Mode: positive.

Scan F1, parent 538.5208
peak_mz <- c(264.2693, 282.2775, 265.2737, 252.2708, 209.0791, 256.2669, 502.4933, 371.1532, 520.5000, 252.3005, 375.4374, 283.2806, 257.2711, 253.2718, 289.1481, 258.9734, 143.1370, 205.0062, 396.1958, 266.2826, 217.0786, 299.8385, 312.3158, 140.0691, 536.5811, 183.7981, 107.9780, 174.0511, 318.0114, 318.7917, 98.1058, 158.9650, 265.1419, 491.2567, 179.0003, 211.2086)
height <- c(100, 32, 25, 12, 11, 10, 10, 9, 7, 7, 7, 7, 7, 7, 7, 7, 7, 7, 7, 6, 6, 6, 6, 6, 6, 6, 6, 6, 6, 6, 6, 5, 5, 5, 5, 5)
assignment <- c("C18H34N+", "C18H36NO+", NA, NA, NA, NA, NA, NA, NA, NA, NA, NA, NA, NA, NA, NA, NA, NA, NA, "C18H36N+", NA, NA, NA, NA, NA, NA, NA, NA, NA, NA, NA, NA, NA, NA, NA, NA)
Assignment: Fragments are those of a ceramide. Mass fits Cer 18:1;O2/16:0, C34H67NO3, as [M+H]+. Double-bond positions are not determined. It comes off at 770 s.

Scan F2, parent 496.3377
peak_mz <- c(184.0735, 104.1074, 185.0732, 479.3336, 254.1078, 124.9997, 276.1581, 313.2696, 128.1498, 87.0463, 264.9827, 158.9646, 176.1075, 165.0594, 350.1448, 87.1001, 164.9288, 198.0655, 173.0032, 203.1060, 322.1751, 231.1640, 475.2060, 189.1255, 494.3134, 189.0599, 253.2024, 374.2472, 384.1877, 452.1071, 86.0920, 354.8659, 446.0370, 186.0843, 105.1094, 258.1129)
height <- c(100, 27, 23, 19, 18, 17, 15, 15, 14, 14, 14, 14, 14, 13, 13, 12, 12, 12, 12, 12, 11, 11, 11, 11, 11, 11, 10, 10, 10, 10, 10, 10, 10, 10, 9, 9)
assignment <- c("C5H15NO4P+", "C5H14NO+", NA, NA, NA, "C2H6O4P+", NA, NA, NA, NA, NA, NA, "C11H14NO+", NA, NA, NA, NA, NA, NA, "C13H15O2+", NA, NA, NA, NA, NA, NA, NA, NA, NA, NA, NA, NA, NA, NA, NA, NA)
Assignment: [M+H]+ of LPC 16:0, C24H50NO7P (rule-based lipid annotation). The spectrum gives chain length, not branching or attachment site. It comes off at 424 s.

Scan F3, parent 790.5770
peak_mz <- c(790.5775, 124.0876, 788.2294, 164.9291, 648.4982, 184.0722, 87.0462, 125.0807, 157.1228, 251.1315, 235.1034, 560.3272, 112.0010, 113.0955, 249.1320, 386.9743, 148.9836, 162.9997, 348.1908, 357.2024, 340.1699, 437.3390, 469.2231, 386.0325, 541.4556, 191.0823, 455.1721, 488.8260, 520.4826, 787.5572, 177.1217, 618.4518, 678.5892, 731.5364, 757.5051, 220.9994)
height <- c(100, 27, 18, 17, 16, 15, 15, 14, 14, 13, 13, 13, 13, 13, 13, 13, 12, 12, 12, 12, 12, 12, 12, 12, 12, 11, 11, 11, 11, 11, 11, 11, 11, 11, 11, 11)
assignment <- c("C46H81NO7P+ (precursor)", NA, NA, NA, "C35H71NO7P+ (loss of C11H10)", "C5H15NO4P+", NA, NA, "C9H17O2+", "C17H17NO+•", NA, "C32H49O6P+•", NA, "C7H13O+", NA, NA, NA, "CH8O7P+", NA, "C15H34O7P+", "C24H22NO+", NA, "C23H36NO7P+•", NA, NA, "C8H16O3P+", NA, NA, "C30H67NO3P+", NA, NA, "C33H65NO7P+ (loss of C13H16)", NA, "C44H76O6P+ (loss of C2H5NO)", NA, "C10H6O4P+")
Assignment: Lipid: PC O-38:7 (C46H80NO7P, [M+H]+). Sum composition; the individual chains are not resolved. It comes off at 754 s.

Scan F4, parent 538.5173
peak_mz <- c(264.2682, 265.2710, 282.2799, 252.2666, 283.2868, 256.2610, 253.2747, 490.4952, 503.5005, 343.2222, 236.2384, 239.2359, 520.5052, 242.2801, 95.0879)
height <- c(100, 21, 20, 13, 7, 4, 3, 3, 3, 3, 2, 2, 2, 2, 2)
assignment <- c("C18H34N+", NA, "C18H36NO+", NA, NA, NA, NA, NA, NA, NA, NA, NA, NA, NA, NA)
Assignment: Cer 18:1;O2/16:0, C34H67NO3, [M+H]+; ceramide by its class-specific fragments. Double-bond positions are not determined. It comes off at 775 s.

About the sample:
Source: Mus musculus
Acquired on: maXis
Preparation in this study: Tissue and swab extracts in ethanol-water (9:1) or methanol-water (1:1) with sulfa drug internal standards; reverse phase C18 LC-MS, ESI positive, maXis impact HD QTOF.
This injection: method: extraction ethanol-water (9:1); C18 positive ESI; health: healthy; sex: female; extract: ethanol-water (9:1); genotype: germ free
Dataset: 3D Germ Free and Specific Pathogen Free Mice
